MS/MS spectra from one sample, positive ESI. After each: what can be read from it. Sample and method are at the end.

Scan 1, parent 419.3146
71.086 / 1.000 "C5H11+"
149.023 / 0.798 "C8H5O3+"
85.101 / 0.591 "C6H13+"
248.900 / 0.557
57.070 / 0.459 "C4H9+"
266.911 / 0.298
232.928 / 0.247
84.960 / 0.187
192.911 / 0.155
250.938 / 0.125
238.917 / 0.094
220.906 / 0.065
174.900 / 0.053
150.027 / 0.041
72.089 / 0.040
214.917 / 0.032
127.148 / 0.031
78.002 / 0.029
72.930 / 0.027
52.037 / 0.021
Assignment: Ion C26H43O4+, likely [M+H]+ of C26H42O4; structure open. Confidence 0.99. Observed at 8.0 min.
Ranked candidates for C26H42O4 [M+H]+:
  0.30 Diisononyl phthalate, CC(C)CCCCCCOC(=O)c1ccccc1C(=O)OCCCCCCC(C)C
  0.07 Bis(3,5,5-trimethylhexyl) phthalate, CC(CCOC(=O)c1ccccc1C(=O)OCCC(C)CC(C)(C)C)CC(C)(C)C
  0.63 other

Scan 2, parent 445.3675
319.263 / 1.000 "C21H35O2+"
445.367 / 0.466 "precursor"
345.316 / 0.458 "C24H41O+"
427.357 / 0.433 "C29H47O2+"
320.266 / 0.265
409.346 / 0.233 "C29H45O+"
89.060 / 0.215
165.091 / 0.201 "C10H13O2+"
101.060 / 0.199 "C5H9O2+"
119.086 / 0.193 "C9H11+"
428.363 / 0.144
301.251 / 0.120 "C21H33O+"
346.318 / 0.118
149.096 / 0.106 "C10H13O+"
69.070 / 0.105 "C5H9+"
95.086 / 0.097 "C7H11+"
147.117 / 0.095 "C11H15+"
410.351 / 0.094
133.086 / 0.091
109.101 / 0.089 "C8H13+"
83.086 / 0.085 "C6H11+"
121.101 / 0.085
107.085 / 0.082 "C8H11+"
135.117 / 0.082 "C10H15+"
163.112 / 0.073 "C11H15O+"
81.070 / 0.071 "C6H9+"
135.080 / 0.069 "C9H11O+"
133.101 / 0.064
Assignment: Composition C29H49O3+; not identified further. Confidence 0.99. Observed at 6.1 min.

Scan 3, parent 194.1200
194.117 / 1.000 "precursor"
89.060 / 0.642
135.044 / 0.411 "C8H7O2+"
136.086 / 0.218
59.050 / 0.166 "C3H7O+"
133.086 / 0.158
58.066 / 0.152 "C3H8N+"
152.082 / 0.112
149.060 / 0.049 "C9H9O2+"
135.092 / 0.047
153.077 / 0.040
178.098 / 0.037
151.097 / 0.037
107.070 / 0.037
136.047 / 0.035
136.077 / 0.033 "C8H10NO+"
71.049 / 0.031 "C4H7O+"
176.082 / 0.030
153.114 / 0.029
115.075 / 0.028 "C6H11O2+"
150.102 / 0.026
135.116 / 0.025
124.051 / 0.024
95.086 / 0.023
152.119 / 0.022
Assignment: Ion C11H16NO2+, likely [M+H]+ of C11H15NO2; structure open. Confidence 0.91. Observed at 7.1 min.

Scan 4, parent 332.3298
332.331 / 1.000 "precursor"
91.054 / 0.405 "C7H7+"
64.978 / 0.150
240.268 / 0.138 "C16H34N+"
149.060 / 0.135
58.065 / 0.102 "C3H8N+"
90.977 / 0.074
80.948 / 0.070
58.997 / 0.054
Assignment: Benzyl-dimethyl-tetradecylammonium, CCCCCCCCCCCCCC[N+](C)(C)Cc1ccccc1 or a close isomer (C23H42N, [M]+). Class: Benzene and substituted derivatives. Confidence 0.94. Observed at 7.6 min.
Ranked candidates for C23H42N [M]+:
  0.94 Benzyl-dimethyl-tetradecylammonium, CCCCCCCCCCCCCC[N+](C)(C)Cc1ccccc1
  0.06 other

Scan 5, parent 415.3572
119.086 / 1.000 "C9H11+"
415.357 / 0.237 "precursor"
120.089 / 0.100
73.029 / 0.071 "C3H5O2+"
135.080 / 0.069 "C9H11O+"
107.086 / 0.068 "C8H11+"
89.060 / 0.060
109.102 / 0.046 "C8H13+"
151.075 / 0.045 "C9H11O2+"
95.086 / 0.034
397.346 / 0.034
133.086 / 0.032
289.253 / 0.028
81.070 / 0.015
133.065 / 0.014
93.070 / 0.012
177.112 / 0.012
149.132 / 0.012
133.102 / 0.011
87.044 / 0.010
69.034 / 0.010
Assignment: Ion formula probably C28H47O2+. Confidence 0.66. Observed at 6.0 min.

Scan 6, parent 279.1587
149.023 / 1.000 "C8H5O3+"
213.923 / 0.537
57.070 / 0.242 "C4H9+"
231.933 / 0.127
84.960 / 0.110
150.027 / 0.105
237.908 / 0.096
183.912 / 0.074
228.910 / 0.072
236.939 / 0.069
55.935 / 0.066
210.898 / 0.065
214.922 / 0.064
167.034 / 0.033
254.883 / 0.029
201.922 / 0.028
200.919 / 0.026
255.878 / 0.024
236.878 / 0.023
255.916 / 0.023
215.920 / 0.021
203.939 / 0.020
226.893 / 0.019
219.899 / 0.018
232.933 / 0.018
102.970 / 0.018
169.934 / 0.017
81.070 / 0.017
Assignment: Ion C16H23O4+, likely [M+H]+ of C16H22O4; structure open. Confidence 0.98. Observed at 8.0 min.
Ranked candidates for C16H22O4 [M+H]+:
  0.17 Dibutyl phthalate, CCCCOC(=O)c1ccccc1C(=O)OCCCC
  0.08 Diisobutyl phthalate, CC(C)COC(=O)c1ccccc1C(=O)OCC(C)C
  0.07 Octyl hydrogen phthalate, CCCCCCCCOC(=O)c1ccccc1C(=O)O
  0.04 di-sec-butyl phthalate, CCC(C)OC(=O)c1ccccc1C(=O)OC(C)CC
  0.04 MEHP, CCCCC(CC)COC(=O)c1ccccc1C(=O)O
  0.60 other

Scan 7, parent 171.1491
171.149 / 1.000 "precursor"
89.071 / 0.709 "C3H9N2O+"
72.045 / 0.414 "C3H6NO+"
130.061 / 0.226
83.086 / 0.096 "C6H11+"
55.055 / 0.018
100.112 / 0.015
109.102 / 0.012
128.070 / 0.012
60.045 / 0.012
84.917 / 0.011
90.075 / 0.011
57.070 / 0.010
Assignment: Ion C9H19N2O+, likely [M+H]+ of C9H18N2O; structure open. Confidence 0.91. Observed at 6.2 min.
Ranked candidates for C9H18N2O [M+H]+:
  0.10 3-Cyclohexyl-1,1-dimethylurea, CN(C)C(=O)NC1CCCCC1
  0.90 other

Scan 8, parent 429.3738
411.362 / 1.000 "C29H47O+"
109.101 / 0.749 "C8H13+"
133.101 / 0.666
95.086 / 0.532 "C7H11+"
111.080 / 0.505 "C7H11O+"
393.352 / 0.442 "C29H45+"
289.252 / 0.434 "C20H33O+"
412.366 / 0.368
185.133 / 0.366 "C14H17+"
123.117 / 0.360 "C9H15+"
125.096 / 0.334 "C8H13O+"
69.070 / 0.235 "C5H9+"
81.070 / 0.235 "C6H9+"
147.117 / 0.225 "C11H15+"
167.070 / 0.178
394.356 / 0.170
135.117 / 0.158 "C10H15+"
121.101 / 0.143
161.132 / 0.135 "C12H17+"
83.086 / 0.124 "C6H11+"
151.111 / 0.123 "C10H15O+"
71.086 / 0.123 "C5H11+"
137.133 / 0.119 "C10H17+"
105.070 / 0.117 "C8H9+"
317.283 / 0.115 "C22H37O+"
107.086 / 0.114 "C8H11+"
57.070 / 0.114 "C4H9+"
119.086 / 0.112 "C9H11+"
Assignment: Composition C29H49O2+; not identified further. Confidence 1.00. Observed at 6.0 min.

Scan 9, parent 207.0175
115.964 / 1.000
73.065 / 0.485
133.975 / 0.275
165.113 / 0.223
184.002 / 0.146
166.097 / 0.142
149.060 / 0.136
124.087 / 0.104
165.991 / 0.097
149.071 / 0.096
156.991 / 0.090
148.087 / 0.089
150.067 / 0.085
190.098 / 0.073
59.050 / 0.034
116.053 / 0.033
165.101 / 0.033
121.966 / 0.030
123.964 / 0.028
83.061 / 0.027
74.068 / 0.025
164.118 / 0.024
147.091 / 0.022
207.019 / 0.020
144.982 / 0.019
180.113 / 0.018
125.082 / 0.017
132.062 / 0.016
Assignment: No annotation. Observed at 7.2 min.

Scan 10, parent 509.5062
282.278 / 1.000 "C18H36NO+"
254.247 / 0.885 "C16H32NO+"
253.264 / 0.328 "C16H33N2+"
271.274 / 0.313 "C16H35N2O+"
281.294 / 0.308 "C18H37N2+"
299.305 / 0.221 "C18H39N2O+"
283.281 / 0.189
255.251 / 0.095
89.060 / 0.088
509.500 / 0.079 "precursor"
57.070 / 0.071 "C4H9+"
494.434 / 0.060
199.250 / 0.055
310.308 / 0.052 "C20H40NO+"
120.133 / 0.049
73.029 / 0.046 "C3H5O2+"
55.965 / 0.037
Assignment: Ion C32H65N2O2+, likely [M+H]+ of C32H64N2O2; structure open. Class: Fatty Acyls. Confidence 0.93. Observed at 7.2 min.
Ranked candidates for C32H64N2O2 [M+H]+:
  0.50 N-[2-(tetradecanoylamino)ethyl]hexadecanamide, CCCCCCCCCCCCCCCC(=O)NCCNC(=O)CCCCCCCCCCCCC
  0.50 other

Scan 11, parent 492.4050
167.070 / 1.000 "C9H11O3+"
429.337 / 0.972 "C28H45O3+"
89.060 / 0.345
430.338 / 0.278
69.070 / 0.268 "C5H9+"
83.086 / 0.254 "C6H11+"
133.086 / 0.129
97.101 / 0.126 "C7H13+"
57.070 / 0.105 "C4H9+"
193.086 / 0.103 "C11H13O3+"
363.171 / 0.097
207.101 / 0.090 "C12H15O3+"
402.325 / 0.085
95.085 / 0.083 "C7H11+"
87.044 / 0.082 "C4H7O2+"
81.070 / 0.081 "C6H9+"
447.344 / 0.078 "C28H47O4+"
73.028 / 0.077 "C3H5O2+"
137.133 / 0.077 "C10H17+"
71.086 / 0.069 "C5H11+"
177.113 / 0.068
85.101 / 0.058 "C6H13+"
73.049 / 0.058
Assignment: Composition C30H54NO4+; not identified further. Confidence 0.93. Observed at 6.0 min.

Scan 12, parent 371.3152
147.065 / 1.000 "C6H11O4+"
129.055 / 0.906 "C6H9O3+"
111.044 / 0.696 "C6H7O2+"
101.060 / 0.498 "C5H9O2+"
71.086 / 0.427 "C5H11+"
89.060 / 0.283
57.070 / 0.238 "C4H9+"
73.029 / 0.221
371.313 / 0.186 "precursor"
78.037 / 0.178
133.086 / 0.176
327.201 / 0.116
130.058 / 0.057
111.117 / 0.056
55.055 / 0.045 "C4H7+"
177.112 / 0.042
353.340 / 0.040
83.049 / 0.038 "C5H7O+"
112.047 / 0.033
87.045 / 0.031
148.069 / 0.031
69.070 / 0.030
348.107 / 0.029
208.245 / 0.029
102.063 / 0.026
103.038 / 0.026
Assignment: C22H42O4, [M+H]+: Di(2-ethylhexyl) adipate or an isomer (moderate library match). CCCCC(CC)COC(=O)CCCCC(=O)OCC(CC)CCCC. Observed at 5.9 min.

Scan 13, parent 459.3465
165.091 / 1.000 "C10H13O2+"
119.086 / 0.509 "C9H11+"
81.070 / 0.207 "C6H9+"
95.086 / 0.167 "C7H11+"
205.122 / 0.165 "C13H17O2+"
69.070 / 0.140 "C5H9+"
109.101 / 0.134 "C8H13+"
135.080 / 0.128 "C9H11O+"
107.086 / 0.112 "C8H11+"
149.096 / 0.110 "C10H13O+"
121.101 / 0.105
441.336 / 0.103 "C29H45O3+"
166.094 / 0.092
191.106 / 0.084 "C12H15O2+"
177.091 / 0.084 "C11H13O2+"
135.117 / 0.078 "C10H15+"
149.133 / 0.074 "C11H17+"
123.117 / 0.073 "C9H15+"
83.086 / 0.071 "C6H11+"
97.101 / 0.066 "C7H13+"
442.341 / 0.057
164.083 / 0.056
147.117 / 0.054 "C11H15+"
199.112 / 0.050 "C14H15O+"
203.107 / 0.049 "C13H15O2+"
163.112 / 0.049 "C11H15O+"
161.132 / 0.048 "C12H17+"
413.345 / 0.046
Assignment: Composition C29H47O4+; not identified further. Class: Prenol lipids. Confidence 1.00. Observed at 6.0 min.
Ranked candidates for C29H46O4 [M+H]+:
  0.09 CC(=CCCC(C)CCCC(C)CCCC1(C)CCc2c(C)c(O)c(C)c(C)c2O1)C(=O)O (in silico)
  0.06 Cc1c(C)c2c(c(C=O)c1O)CCC(C)(C(=O)CCC(C)CCCC(C)CCCC(C)C)O2
  0.85 other

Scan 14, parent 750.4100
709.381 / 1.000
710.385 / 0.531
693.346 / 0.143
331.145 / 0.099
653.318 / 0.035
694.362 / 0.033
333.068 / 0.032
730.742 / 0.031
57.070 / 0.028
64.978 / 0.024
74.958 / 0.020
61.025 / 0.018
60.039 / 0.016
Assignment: Unassigned. Observed at 7.5 min.

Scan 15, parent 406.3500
73.029 / 1.000 "C3H5O2+"
89.060 / 0.365
151.097 / 0.352 "C6H15O4+"
57.070 / 0.175 "C4H9+"
71.086 / 0.174 "C5H11+"
179.091 / 0.156 "C7H15O5+"
85.101 / 0.123 "C6H13+"
133.086 / 0.089
109.101 / 0.056 "C8H13+"
95.086 / 0.048 "C7H11+"
271.022 / 0.046
81.070 / 0.042 "C6H9+"
227.181 / 0.038
161.081 / 0.036
69.070 / 0.035
107.086 / 0.034
119.086 / 0.029
125.869 / 0.026
117.081 / 0.024
Assignment: Ion C22H48NO5+, likely [M+NH4]+ of C22H44O5; structure open. Confidence 0.91. Observed at 5.9 min.
Ranked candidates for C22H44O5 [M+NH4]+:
  0.16 CCCCCCCCCCCCCCCOCCOCCOCCOC=O (in silico)
  0.84 other

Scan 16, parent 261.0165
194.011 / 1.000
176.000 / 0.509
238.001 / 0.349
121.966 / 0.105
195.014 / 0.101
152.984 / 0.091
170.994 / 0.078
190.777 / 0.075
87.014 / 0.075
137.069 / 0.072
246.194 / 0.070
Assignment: Unknown. Observed at 6.4 min.

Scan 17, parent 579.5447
282.277 / 1.000 "C18H36NO+"
324.288 / 0.570 "C20H38NO2+"
323.306 / 0.315 "C20H39N2O+"
281.294 / 0.246 "C18H37N2+"
325.292 / 0.180
310.309 / 0.165 "C20H40NO+"
579.550 / 0.132 "precursor"
296.292 / 0.100
341.317 / 0.099 "C20H41N2O2+"
299.305 / 0.098 "C18H39N2O+"
283.282 / 0.075
300.975 / 0.045
283.993 / 0.045
111.861 / 0.043
208.786 / 0.042
239.965 / 0.041
56.895 / 0.033
Assignment: Ion C36H71N2O3+, likely [M+H]+ of C36H70N2O3; structure open. Class: Fatty Acyls. Confidence 0.95. Observed at 6.5 min.
Ranked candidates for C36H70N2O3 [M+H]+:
  0.22 CCCCCCCCCCCCCCCC(=O)NCCN(C(C)=O)C(=O)CCCCCCCCCCCCCCC (in silico)
  0.78 other

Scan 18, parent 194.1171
194.117 / 1.000 "precursor"
135.044 / 0.415 "C8H7O2+"
58.066 / 0.139 "C3H8N+"
89.060 / 0.112
136.087 / 0.051
136.048 / 0.039
129.932 / 0.032
133.086 / 0.023
135.091 / 0.022
123.965 / 0.020
152.118 / 0.018
59.050 / 0.012
107.070 / 0.011
107.049 / 0.011
151.097 / 0.011
111.922 / 0.010
178.098 / 0.009
152.081 / 0.008
124.968 / 0.008
70.065 / 0.007
153.077 / 0.007
109.076 / 0.006
152.949 / 0.006
111.091 / 0.006
115.076 / 0.006
93.070 / 0.006
123.091 / 0.006
152.107 / 0.006
Assignment: Composition C11H16NO2+; not identified further. Confidence 1.00. Observed at 7.4 min.
Ranked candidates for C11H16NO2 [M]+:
  0.41 (4-carboxyphenyl)methyl-trimethylazanium, C[N+](C)(C)Cc1ccc(C(=O)O)cc1
  0.59 other

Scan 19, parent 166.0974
124.087 / 1.000 "C6H10N3+"
166.097 / 0.376 "precursor"
83.061 / 0.224 "C4H7N2+"
125.082 / 0.200
148.087 / 0.137 "C8H10N3+"
125.071 / 0.095 "C6H9N2O+"
125.091 / 0.059
59.061 / 0.036
149.082 / 0.033
149.071 / 0.028
123.092 / 0.024
125.107 / 0.023
107.061 / 0.023
84.045 / 0.022
125.972 / 0.014
69.045 / 0.012
150.066 / 0.012
126.066 / 0.011
97.076 / 0.010
84.064 / 0.010
Assignment: Composition C8H12N3O+; not identified further. Confidence 0.99. Observed at 7.6 min.

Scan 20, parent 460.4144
119.086 / 1.000 "C9H11+"
135.080 / 0.268 "C9H11O+"
167.070 / 0.201
81.070 / 0.143 "C6H9+"
95.086 / 0.138 "C7H11+"
109.101 / 0.125 "C8H13+"
107.086 / 0.119 "C8H11+"
69.070 / 0.093 "C5H9+"
123.117 / 0.084 "C9H15+"
89.060 / 0.082
120.089 / 0.079
135.117 / 0.075 "C10H15+"
121.101 / 0.070
443.312 / 0.070
73.029 / 0.068 "C3H5O2+"
97.101 / 0.063 "C7H13+"
83.085 / 0.059 "C6H11+"
149.133 / 0.048 "C11H17+"
151.075 / 0.047 "C9H11O2+"
415.315 / 0.047
93.070 / 0.046 "C7H9+"
165.091 / 0.046 "C10H13O2+"
133.086 / 0.045
69.034 / 0.042 "C4H5O+"
147.117 / 0.039
57.070 / 0.037
137.132 / 0.036
163.148 / 0.034
Assignment: Ion C30H54NO2+, likely [M+NH4]+ of C30H50O2; structure open. Confidence 0.94. Observed at 5.9 min.

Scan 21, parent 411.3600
109.101 / 1.000 "C8H13+"
411.365 / 0.643 "precursor"
133.101 / 0.438
111.081 / 0.375 "C7H11O+"
95.085 / 0.344 "C7H11+"
185.153 / 0.334
393.351 / 0.292 "C29H45+"
123.117 / 0.273 "C9H15+"
289.252 / 0.256 "C20H33O+"
155.143 / 0.251 "C10H19O+"
125.096 / 0.241 "C8H13O+"
103.039 / 0.218
69.070 / 0.189 "C5H9+"
161.132 / 0.163 "C12H17+"
177.128 / 0.163 "C12H17O+"
67.054 / 0.101 "C5H7+"
147.117 / 0.091 "C11H15+"
81.070 / 0.089 "C6H9+"
57.070 / 0.079 "C4H9+"
185.134 / 0.078 "C14H17+"
93.070 / 0.078 "C7H9+"
83.086 / 0.073 "C6H11+"
135.117 / 0.062 "C10H15+"
105.070 / 0.061 "C8H9+"
394.354 / 0.058
97.101 / 0.057 "C7H13+"
163.149 / 0.055 "C12H19+"
189.162 / 0.055
Assignment: Composition C29H47O+; not identified further. Confidence 0.99. Observed at 6.0 min.

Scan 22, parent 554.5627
282.278 / 1.000 "C18H36NO+"
254.247 / 0.898 "C16H32NO+"
509.504 / 0.508 "C32H65N2O2+"
253.264 / 0.298 "C16H33N2+"
299.305 / 0.297 "C18H39N2O+"
281.294 / 0.232 "C18H37N2+"
271.274 / 0.225 "C16H35N2O+"
89.060 / 0.221
73.029 / 0.173 "C3H5O2+"
255.251 / 0.097
510.510 / 0.080
283.282 / 0.067
71.086 / 0.057 "C5H11+"
323.032 / 0.048
461.981 / 0.048
133.086 / 0.044
79.944 / 0.043
92.125 / 0.042
55.039 / 0.037
Assignment: Composition C34H72N3O2+; not identified further. This ion alone may not settle the call. Confidence 0.96. Observed at 7.2 min.

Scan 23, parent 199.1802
74.097 / 1.000 "C4H12N+"
199.180 / 0.481 "precursor"
100.076 / 0.360 "C5H10NO+"
158.154 / 0.360 "C9H20NO+"
115.964 / 0.268
117.960 / 0.138
83.086 / 0.038
69.070 / 0.033
75.100 / 0.033
71.086 / 0.032
120.100 / 0.031
Assignment: Composition C11H23N2O+; not identified further. Confidence 1.00. Observed at 6.2 min.

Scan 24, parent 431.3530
413.341 / 1.000 "C28H45O2+"
119.086 / 0.793 "C9H11+"
431.352 / 0.566 "precursor"
395.331 / 0.532 "C28H43O+"
414.345 / 0.351
135.080 / 0.329 "C9H11O+"
285.257 / 0.273 "C21H33+"
331.299 / 0.266 "C23H39O+"
319.263 / 0.244 "C21H35O2+"
111.080 / 0.212 "C7H11O+"
95.086 / 0.201 "C7H11+"
107.085 / 0.197 "C8H11+"
396.334 / 0.194
371.331 / 0.188 "C26H43O+"
121.101 / 0.165
93.070 / 0.164 "C7H9+"
133.101 / 0.160
109.101 / 0.155 "C8H13+"
81.070 / 0.155 "C6H9+"
145.101 / 0.154 "C11H13+"
83.086 / 0.149 "C6H11+"
149.096 / 0.147 "C10H13O+"
69.070 / 0.128 "C5H9+"
109.065 / 0.106 "C7H9O+"
135.117 / 0.104 "C10H15+"
101.060 / 0.103 "C5H9O2+"
163.112 / 0.099 "C11H15O+"
147.117 / 0.096 "C11H15+"
Assignment: Composition C28H47O3+; not identified further. Confidence 0.99. Observed at 6.0 min.

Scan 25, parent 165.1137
124.087 / 1.000 "C6H10N3+"
165.114 / 0.441 "precursor"
83.061 / 0.290 "C4H7N2+"
148.087 / 0.184 "C8H10N3+"
125.082 / 0.127 "C5H9N4+"
125.071 / 0.095
59.061 / 0.060 "C2H7N2+"
123.092 / 0.039
149.082 / 0.036
107.060 / 0.024
84.045 / 0.021
147.092 / 0.020
149.071 / 0.017
84.064 / 0.014
123.011 / 0.013
Assignment: Composition C8H13N4+; not identified further. Confidence 1.00. Observed at 7.6 min.

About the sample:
Species: Rattus norvegicus
MS platform: Q Exactive
Preparation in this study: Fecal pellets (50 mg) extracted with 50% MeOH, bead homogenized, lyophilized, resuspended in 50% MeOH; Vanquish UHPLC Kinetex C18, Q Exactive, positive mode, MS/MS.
Run details: material: feces
Project: ONR RatStudy
Tags: Sleep Deprivation
